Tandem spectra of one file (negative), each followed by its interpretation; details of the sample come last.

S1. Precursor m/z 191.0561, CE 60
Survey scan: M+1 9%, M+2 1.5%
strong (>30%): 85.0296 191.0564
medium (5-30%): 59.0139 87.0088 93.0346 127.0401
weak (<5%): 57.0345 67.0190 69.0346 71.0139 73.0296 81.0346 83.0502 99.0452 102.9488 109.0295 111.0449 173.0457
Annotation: Quinic acid, C7H12O6, [M-H]-, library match (level 2). SMILES C1(O)CC(O)(C(=O)O)CC(O)C1O. RT = 5.8 min.
Fragment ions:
191.0564: C7H11O6- precursor
173.0457: C7H9O5-
127.0401: C6H7O3-
111.0449: C6H7O2-
109.0295: C6H5O2-
99.0452: C5H7O2-
93.0346: C6H5O-
87.0088: C3H3O3-
85.0296: C4H5O2-
83.0502: C5H7O-
81.0346: C5H5O-
73.0296: C3H5O2-
71.0139: C3H3O2-
69.0346: C4H5O-
67.0190: C4H3O-
59.0139: C2H3O2- acetate or sugar cross-ring ion
57.0345: C3H5O-

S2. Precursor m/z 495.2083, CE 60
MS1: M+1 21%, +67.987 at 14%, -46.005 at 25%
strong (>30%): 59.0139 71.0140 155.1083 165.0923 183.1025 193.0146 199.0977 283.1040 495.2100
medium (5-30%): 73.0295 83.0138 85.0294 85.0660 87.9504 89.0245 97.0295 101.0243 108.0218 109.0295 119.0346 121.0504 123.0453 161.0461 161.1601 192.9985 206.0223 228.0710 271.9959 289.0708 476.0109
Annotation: The ion is C21H35O13-. RT = 5.8 min.
Fragment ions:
495.2100: C21H35O13- precursor
283.1040: C10H19O9-
206.0223: C10H6O5-•
199.0977: C10H15O4-
193.0146: C9H5O5-
192.9985: C5H5O8-
183.1025: C10H15O3-
165.0923: C10H13O2-
161.0461: C6H9O5-
155.1083: C9H15O2-
123.0453: C7H7O2-
121.0504: C4H9O4-
119.0346: C4H7O4-
109.0295: C6H5O2-
108.0218: C6H4O2-•
101.0243: C4H5O3-
97.0295: C5H5O2-
89.0245: C3H5O3-
85.0660: C5H9O-
85.0294: C4H5O2-
83.0138: C4H3O2-
73.0295: C3H5O2-
71.0140: C3H3O2-
59.0139: C2H3O2-

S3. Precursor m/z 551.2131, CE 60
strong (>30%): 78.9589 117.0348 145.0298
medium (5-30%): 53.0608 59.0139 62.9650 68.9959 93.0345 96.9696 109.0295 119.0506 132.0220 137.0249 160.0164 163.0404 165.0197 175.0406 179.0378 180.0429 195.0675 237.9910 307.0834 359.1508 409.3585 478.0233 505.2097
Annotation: The ion is C27H35O12-. RT = 5.8 min.
Fragment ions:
505.2097: C26H33O10-
359.1508: C20H23O6-
307.0834: C15H15O7-
180.0429: C9H8O4-•
175.0406: C10H7O3-
165.0197: C8H5O4-
163.0404: C9H7O3-
145.0298: C9H5O2-
137.0249: C7H5O3-
119.0506: C8H7O-
117.0348: C8H5O-
109.0295: C6H5O2-
93.0345: C6H5O-
59.0139: C2H3O2-

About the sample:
Organism: Quercus ilex
MS platform: Thermo Q Exactive Orbitrap
Preparation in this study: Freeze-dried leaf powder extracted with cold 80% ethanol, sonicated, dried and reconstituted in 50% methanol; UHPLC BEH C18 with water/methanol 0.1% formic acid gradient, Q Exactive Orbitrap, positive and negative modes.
This injection: material: leaf; treatment: combined stress (P. cinnamomi inoculation plus drought); method: negative mode; time: day 12; chromatography: Reversed phase; ACQUITY UPLC BEH C18 (100 x 2.1mm,1.7um)
Project: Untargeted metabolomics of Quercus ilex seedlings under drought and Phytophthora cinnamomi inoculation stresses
